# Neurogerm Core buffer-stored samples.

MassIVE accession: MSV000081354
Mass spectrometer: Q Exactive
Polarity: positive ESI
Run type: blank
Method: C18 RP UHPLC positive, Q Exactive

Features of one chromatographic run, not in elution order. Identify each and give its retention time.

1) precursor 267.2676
strong (>30%): 109.101 [C8H13+] 95.085 [C7H11+] 85.101 [C6H13+] 83.086 [C6H11+] 81.070 [C6H9+] 71.086 [C5H11+] 69.070 [C5H9+] 57.070 [C4H9+]
medium (5-30%): 254.221 192.188 184.170 142.008 123.117 [C9H15+] 97.101 [C7H13+] 89.060 80.981 67.055 [C5H7+] 55.055 [C4H7+]
weak (<5%): 65.066 64.915
ID: Composition C18H35O+; not identified further. Likely class: Fatty Acyls. Confidence 1.00. tR 5 s.

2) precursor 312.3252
strong (>30%): 85.101 [C6H13+] 71.086 [C5H11+] 57.070 [C4H9+]
ID: Composition C20H42NO+; not identified further. Confidence 1.00. tR 5 s.

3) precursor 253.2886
strong (>30%): 85.101 [C6H13+] 71.086 [C5H11+] 57.070 [C4H9+]
ID: Composition C18H37+; not identified further. Confidence 1.00. tR 5 s.

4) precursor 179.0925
strong (>30%): 137.082 [C6H9N4+ (C2H2O lost)]
medium (5-30%): 179.092 [precursor] 161.083 [C8H9N4+ (H2O lost)] 95.060 [C5H7N2+ (C3H4N2O lost)] 68.050 [C4H6N+]
weak (<5%): 120.056 [C6H6N3+ (C2H5NO lost)]
ID: Composition C8H11N4O+; not identified further. Confidence 1.00. tR 7 s.

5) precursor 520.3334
strong (>30%): 133.086 [C6H13O3+] 89.060 [C4H9O2+]
medium (5-30%): 503.304 [C22H47O12+ (NH3 lost)] 177.112 [C8H17O4+] 87.044 [C4H7O2+] 86.096 84.081 72.081
weak (<5%): 447.345 129.102 70.065
ID: Composition C22H50NO12+; not identified further. Likely class: Organooxygen compounds. Confidence 0.98. tR 119 s.

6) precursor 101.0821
strong (>30%): 60.056 59.061 [C2H7N2+ (CH2N2 lost)]
medium (5-30%): 101.082 [precursor]
ID: Composition C3H9N4+; not identified further. Confidence 1.00. tR 3 s.

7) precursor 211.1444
strong (>30%): 211.144 [precursor] 80.948 70.065 [C4H8N+]
medium (5-30%): 183.150 [C10H19N2O+ (CO lost)] 165.091 [C10H13O2+ (CH6N2 lost)] 149.060 147.989 142.061 123.081 [C8H11O+ (C3H8N2O lost)] 105.034 [C7H5O+] 88.953 86.097 [C5H12N+] 59.050 [C3H7O+]
weak (<5%): 175.110 162.852 151.112 [C10H15O+ (CH4N2O lost)] 109.065 [C7H9O+] 100.898 99.044 [C5H7O2+] 98.060 [C5H8NO+] 91.054 [C7H7+] 69.070 [C5H9+]
ID: Composition C11H19N2O2+; not identified further. Likely class: Carboxylic acids and derivatives. Confidence 0.94. tR 118 s.
Chance of each structure for C11H18N2O2 [M+H]+: Cyclo(proline-leucine), CC(C)CC1NC(=O)C2CCCN2C1=O (0.16); not listed (0.84)

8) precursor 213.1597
strong (>30%): 213.160 [precursor] 149.940 88.076 [C4H10NO+]
medium (5-30%): 190.987 172.977 154.122 [C9H16NO+ (C2H5NO lost)] 143.997 141.001 131.930 129.001 121.101 [C9H13+ (C2H8N2O2 lost)] 95.086 [C7H11+] 95.049 [C6H7O+] 85.985 84.960 83.086 [C6H11+] 83.022 82.945 69.070 [C5H9+]
ID: C11H21N2O2+; most likely C11H20N2O2 as [M+H]+. No structure assigned. Likely class: Oxazinanes. Confidence 0.95. tR 65 s.

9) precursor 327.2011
strong (>30%): 133.086 [C6H13O3+ (piece *CCOCCOCCO)] 103.039 [C4H7O3+] 89.060 [C4H9O2+ (piece *CCOCCO)]
medium (5-30%): 265.128 [C11H21O7+ (C3H10O lost)] 177.111 [C8H17O4+ (piece *CCOCCOCCOCCO)] 147.066 [C6H11O4+] 103.075 [C5H11O2+] 98.984 87.044 [C4H7O2+] 80.948
weak (<5%): 103.880 62.080
ID: C14H30O8, seen as [M+H]+; assigned to heptaethylene glycol, OCCOCCOCCOCCOCCOCCOCCO. Confidence 0.92. tR 114 s.
Chance of each structure for C14H30O8 [M+H]+: heptaethylene glycol, OCCOCCOCCOCCOCCOCCOCCO (0.92); not listed (0.08)

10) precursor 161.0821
strong (>30%): 161.082 [precursor] 121.064 [C6H7N3+•] 120.056 [C6H6N3+ (C2H3N lost)] 93.045 [C5H5N2+ (C3H4N2 lost)] 68.050 [C4H6N+ (C4H3N3 lost)]
medium (5-30%): 134.071 [C7H8N3+ (HCN lost)] 119.060 [C7H7N2+ (CH2N2 lost)] 111.055 108.056 [C5H6N3+ (C3H3N lost)] 107.060 [C6H7N2+ (C2H2N2 lost)] 96.044 95.060 [C5H7N2+ (C3H2N2 lost)] 92.049 [C6H6N+ (C2H3N3 lost)] 79.029 [C4H3N2+ (C4H6N2 lost)] 69.045 [C3H5N2+ (C5H4N2 lost)] 67.029 [C3H3N2+ (C5H6N2 lost)] 54.034 [C3H4N+]
weak (<5%): 136.050 94.053 66.034 [C4H4N+ (C4H5N3 lost)]
ID: Composition C8H9N4+; not identified further. Confidence 1.00. tR 3 s.
